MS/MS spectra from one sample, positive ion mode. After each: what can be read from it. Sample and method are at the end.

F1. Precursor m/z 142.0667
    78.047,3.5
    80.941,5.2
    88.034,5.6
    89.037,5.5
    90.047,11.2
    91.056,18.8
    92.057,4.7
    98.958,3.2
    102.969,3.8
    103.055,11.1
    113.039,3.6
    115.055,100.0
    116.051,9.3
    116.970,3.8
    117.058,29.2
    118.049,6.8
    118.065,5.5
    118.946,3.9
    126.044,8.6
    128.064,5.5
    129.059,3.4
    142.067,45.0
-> Ion formula C10H8N+; adduct and structure open. Confidence 0.91. Eluted at 130 s.
Peaks: 90.047 = C7H6+• | 103.055 = C8H7+ loss of C2HN | 115.055 = C9H7+ loss of HCN | 116.051 = C8H6N+ loss of C2H2 | 142.067 = precursor

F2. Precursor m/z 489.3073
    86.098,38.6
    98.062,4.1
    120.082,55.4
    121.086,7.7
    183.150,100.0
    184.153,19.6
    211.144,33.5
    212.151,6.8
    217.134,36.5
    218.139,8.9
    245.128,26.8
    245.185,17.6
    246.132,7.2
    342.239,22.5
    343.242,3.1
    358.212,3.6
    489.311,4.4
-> C26H41N4O5+; most likely C26H40N4O5 as [M+H]+. No structure assigned. Confidence 0.96. Eluted at 182 s.
Peaks: 86.098 = C5H12N+ | 120.082 = C8H10N+ | 183.150 = C10H19N2O+ | 211.144 = C11H19N2O2+ | 217.134 = C13H17N2O+ | 245.128 = C14H17N2O2+ | 342.239 = C17H32N3O4+ loss of C9H9NO | 489.311 = precursor

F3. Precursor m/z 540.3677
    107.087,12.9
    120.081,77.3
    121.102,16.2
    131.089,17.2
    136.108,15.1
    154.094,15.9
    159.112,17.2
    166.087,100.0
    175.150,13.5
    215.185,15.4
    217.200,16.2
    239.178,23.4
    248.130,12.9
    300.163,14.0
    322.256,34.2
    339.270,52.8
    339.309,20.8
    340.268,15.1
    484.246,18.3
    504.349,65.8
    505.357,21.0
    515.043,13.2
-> Ion formula C33H50NO5+; adduct and structure open. Confidence 1.00. Eluted at 375 s.
Structure candidates for C33H49NO5 [M+H]+, most likely first: Phenylalanine conjugated chenodeoxycholic acid, CC(CCC(=O)NC(Cc1ccccc1)C(=O)O)C1CCC2C3C(O)CC4CC(O)CCC4(C)C3CCC12C: 16% | Phe-DCA, CC(CCC(=O)NC(Cc1ccccc1)C(=O)O)C1CCC2C3CCC4CC(O)CCC4(C)C3CC(O)C12C: 5% | COC(=O)C(NC(=O)CCC(C)C1CCC2C3CCC4CC(O)CCC4(C)C3CC(O)C12C)c1ccccc1: 4% | none of these: 75%
Peaks: 107.087 = C8H11+ | 120.081 = C8H10N+ | 121.102 = C9H13+ | 166.087 = C9H12NO2+ | 175.150 = C13H19+ | 248.130 = C14H18NO3+ | 322.256 = C23H32N+ | 339.270 = C24H35O+ | 504.349 = C33H46NO3+ loss of 2 H2O | 505.357 = C33H47NO3+•

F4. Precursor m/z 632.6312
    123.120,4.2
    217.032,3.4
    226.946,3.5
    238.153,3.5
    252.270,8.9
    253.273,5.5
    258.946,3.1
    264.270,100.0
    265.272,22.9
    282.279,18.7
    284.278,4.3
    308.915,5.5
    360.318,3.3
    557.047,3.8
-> Fragments are those of a ceramide. Mass fits Cer 18:1;O2/24:0, C42H83NO3, as [M+H-H2O]+. Eluted at 407 s.
Peaks: 252.270 = C17H34N+ | 264.270 = C18H34N+ | 282.279 = C18H36NO+

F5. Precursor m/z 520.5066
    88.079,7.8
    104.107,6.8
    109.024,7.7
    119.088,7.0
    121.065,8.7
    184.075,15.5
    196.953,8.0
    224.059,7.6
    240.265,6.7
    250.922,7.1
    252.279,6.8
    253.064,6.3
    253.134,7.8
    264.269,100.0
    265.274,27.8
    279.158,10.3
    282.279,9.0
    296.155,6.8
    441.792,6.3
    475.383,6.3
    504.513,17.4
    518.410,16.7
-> Tentative composition C34H66NO2+. Confidence 0.76. Eluted at 413 s.
Peaks: 104.107 = C5H14NO+ | 121.065 = C8H9O+ | 264.269 = C18H34N+

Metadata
Source: Fusobacterium ulcerans
MS platform: maXis
Medium: fecal culture medium with bile salts
Material: bacterial culture
Extract: methanol
Time: 72 h anaerobic incubation
Strain: Fusobacterium ulcerans, 12_1B
Method: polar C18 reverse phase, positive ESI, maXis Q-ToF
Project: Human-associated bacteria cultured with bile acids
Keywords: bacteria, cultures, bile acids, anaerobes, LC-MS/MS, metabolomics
